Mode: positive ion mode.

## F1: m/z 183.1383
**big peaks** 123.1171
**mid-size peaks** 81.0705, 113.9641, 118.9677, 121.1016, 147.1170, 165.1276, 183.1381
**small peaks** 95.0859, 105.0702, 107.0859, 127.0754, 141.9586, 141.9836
The ion is C11H19O2+. (p = 1.00). Retention time: 354 s.
Peaks: m/z 183.1381 C11H19O2+ (precursor); m/z 165.1276 C11H17O+ loss of H2O; m/z 147.1170 C11H15+ loss of 2 H2O; m/z 127.0754 C7H11O2+ loss of C4H8; m/z 123.1171 C9H15+ loss of C2H4O2; m/z 121.1016 C9H13+ loss of C2H6O2; m/z 81.0705 C6H9+ loss of C5H10O2

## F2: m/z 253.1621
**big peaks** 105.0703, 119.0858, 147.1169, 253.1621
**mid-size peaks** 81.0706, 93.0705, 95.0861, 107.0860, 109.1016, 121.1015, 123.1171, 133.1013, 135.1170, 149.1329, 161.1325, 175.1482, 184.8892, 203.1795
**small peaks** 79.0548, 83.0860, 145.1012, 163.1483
Best ion formula, uncertain: C15H25OS+. (p = 0.58). Retention time: 317 s.
Peaks: m/z 253.1621 C15H25OS+ (precursor); m/z 203.1795 C15H23+ loss of H2OS; m/z 175.1482 C13H19+ loss of C2H6OS; m/z 163.1483 C12H19+ loss of C3H6OS; m/z 161.1325 C12H17+ loss of C3H8OS; m/z 149.1329 C11H17+ loss of C4H8OS; m/z 147.1169 C11H15+ loss of C4H10OS; m/z 145.1012 C11H13+ loss of C4H12OS; m/z 135.1170 C10H15+ loss of C5H10OS; m/z 133.1013 C10H13+ loss of C5H12OS; m/z 123.1171 C9H15+ loss of C6H10OS; m/z 121.1015 C9H13+ loss of C6H12OS; m/z 119.0858 C9H11+ loss of C6H14OS; m/z 109.1016 C8H13+ loss of C7H12OS; m/z 107.0860 C8H11+ loss of C7H14OS; m/z 105.0703 C8H9+ loss of C7H16OS; m/z 95.0861 C7H11+ loss of C8H14OS; m/z 93.0705 C7H9+ loss of C8H16OS; m/z 83.0860 C6H11+ loss of C9H14OS; m/z 81.0706 C6H9+ loss of C9H16OS; m/z 79.0548 C6H7+ loss of C9H18OS

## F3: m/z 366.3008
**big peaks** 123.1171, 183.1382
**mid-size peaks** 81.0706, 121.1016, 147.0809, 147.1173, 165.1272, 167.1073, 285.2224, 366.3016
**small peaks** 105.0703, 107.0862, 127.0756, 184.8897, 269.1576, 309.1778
Best ion formula, uncertain: C22H40NO3+. (p = 0.90). Retention time: 354 s.
Peaks: m/z 366.3016 C22H40NO3+ (precursor); m/z 285.2224 C20H29O+ loss of C2H11NO2; m/z 183.1382 C11H19O2+ loss of C11H21NO; m/z 167.1073 C10H15O2+ loss of C12H25NO; m/z 165.1272 C11H17O+; m/z 147.1173 C11H15+; m/z 147.0809 C10H11O+; m/z 127.0756 C7H11O2+; m/z 123.1171 C9H15+; m/z 121.1016 C9H13+; m/z 81.0706 C6H9+

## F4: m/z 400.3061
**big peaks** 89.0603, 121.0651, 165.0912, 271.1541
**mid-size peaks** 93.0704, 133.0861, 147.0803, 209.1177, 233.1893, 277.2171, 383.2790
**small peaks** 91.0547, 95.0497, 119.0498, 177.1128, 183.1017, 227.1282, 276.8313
The ion is C22H42NO5+. (p = 1.00). Retention time: 377 s.
Peaks: m/z 383.2790 C22H39O5+ loss of NH3; m/z 271.1541 C14H23O5+ loss of C8H19N; m/z 209.1177 C12H17O3+ loss of C10H25NO2; m/z 165.0912 C10H13O2+; m/z 147.0803 C10H11O+; m/z 121.0651 C8H9O+; m/z 93.0704 C7H9+

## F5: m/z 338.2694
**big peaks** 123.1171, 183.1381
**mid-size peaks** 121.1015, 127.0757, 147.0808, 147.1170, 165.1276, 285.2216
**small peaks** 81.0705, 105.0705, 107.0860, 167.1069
The ion is C20H36NO3+. (p = 0.99). Retention time: 355 s.
Peaks: m/z 285.2216 C20H29O+ loss of 2 H2O + NH3; m/z 183.1381 C11H19O2+ loss of C9H17NO; m/z 165.1276 C11H17O+ loss of C9H19NO2; m/z 147.1170 C11H15+ loss of C9H21NO3; m/z 147.0808 C10H11O+ loss of C10H25NO2; m/z 127.0757 C7H11O2+; m/z 123.1171 C9H15+; m/z 121.1015 C9H13+; m/z 81.0705 C6H9+

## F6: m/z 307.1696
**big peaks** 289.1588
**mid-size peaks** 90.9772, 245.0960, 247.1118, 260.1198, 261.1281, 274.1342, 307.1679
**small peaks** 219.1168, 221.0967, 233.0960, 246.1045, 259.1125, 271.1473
The ion is C21H23O2+. (p = 0.97). Retention time: 341 s.
Peaks: m/z 307.1679 C21H23O2+ (precursor); m/z 289.1588 C21H21O+ loss of H2O; m/z 261.1281 C19H17O+ loss of C2H6O; m/z 260.1198 C19H16O+•; m/z 247.1118 C18H15O+ loss of C3H8O; m/z 245.0960 C18H13O+ loss of C3H10O; m/z 221.0967 C16H13O+ loss of C5H10O

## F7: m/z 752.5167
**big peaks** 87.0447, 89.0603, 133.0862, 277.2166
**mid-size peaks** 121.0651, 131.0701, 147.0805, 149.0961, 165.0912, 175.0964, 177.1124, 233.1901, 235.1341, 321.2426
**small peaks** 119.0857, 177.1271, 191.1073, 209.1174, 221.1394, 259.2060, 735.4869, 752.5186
C38H74NO13+; most likely C38H70O13 as [M+NH4]+. No structure assigned. (p = 0.95). Retention time: 364 s.
Ranked candidates for C38H70O13 [M+NH4]+: 48% CC(C)(C)CC(C)(C)c1ccc(OCCOCCOCCOCCOCCOCCOCCOCCOCCOCCOCCOCCO)cc1; 12% CCCCCCCCc1ccc(OCCOCCOCCOCCOCCOCCOCCOCCOCCOCCOCCOCCO)cc1; 40% other
Peaks: m/z 752.5186 C38H74NO13+ (precursor); m/z 321.2426 C20H33O3+; m/z 277.2166 C18H29O2+; m/z 259.2060 C18H27O+; m/z 235.1341 C14H19O3+; m/z 233.1901 C16H25O+; m/z 177.1124 C8H17O4+; m/z 175.0964 C8H15O4+; m/z 165.0912 C10H13O2+; m/z 149.0961 C10H13O+; m/z 147.0805 C10H11O+; m/z 133.0862 C6H13O3+; m/z 131.0701 C6H11O3+; m/z 121.0651 C8H9O+; m/z 89.0603 C4H9O2+; m/z 87.0447 C4H7O2+

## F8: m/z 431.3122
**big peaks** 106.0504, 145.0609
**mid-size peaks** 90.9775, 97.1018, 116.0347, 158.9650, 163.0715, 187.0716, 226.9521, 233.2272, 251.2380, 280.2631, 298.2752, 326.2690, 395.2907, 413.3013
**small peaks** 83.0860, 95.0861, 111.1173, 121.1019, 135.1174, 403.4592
C22H43N2O6+; most likely C22H42N2O6 as [M+H]+. No structure assigned. (p = 1.00). Retention time: 366 s.
Ranked candidates for C22H42N2O6 [M+H]+: 30% N-3-hydroxy-13-methyl-hexadecanoyl glycyl-serine, CC(C)CCCCCCCCCCCC(O)CC(=O)NCC(=O)NC(CO)C(=O)O; 3% CCCCCCCCCCCCCCC(O)CC(=O)NCC(=O)NC(CO)C(=O)O (in silico); 3% CCCC(C)CCCCCCCCCC(O)CC(=O)NCC(=O)NC(CO)C(=O)O; 64% other
Peaks: m/z 413.3013 C22H41N2O5+ loss of H2O; m/z 395.2907 C22H39N2O4+ loss of 2 H2O; m/z 326.2690 C19H36NO3+ loss of C3H7NO3; m/z 298.2752 C18H36NO2+ loss of C4H7NO4; m/z 280.2631 C18H34NO+ loss of C4H9NO5; m/z 251.2380 C17H31O+ loss of C5H12N2O5; m/z 233.2272 C17H29+ loss of C5H14N2O6; m/z 187.0716 C7H11N2O4+; m/z 163.0715 C5H11N2O4+; m/z 145.0609 C5H9N2O3+; m/z 135.1174 C10H15+; m/z 116.0347 C4H6NO3+; m/z 106.0504 C3H8NO3+; m/z 97.1018 C7H13+

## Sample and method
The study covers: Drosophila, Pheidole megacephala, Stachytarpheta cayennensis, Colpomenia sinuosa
Mass spectrometer: Q Exactive
Latitude and longitude as deposited: 21.64 N, 158.06 W
Extract: methanol-water (7:3)
Method: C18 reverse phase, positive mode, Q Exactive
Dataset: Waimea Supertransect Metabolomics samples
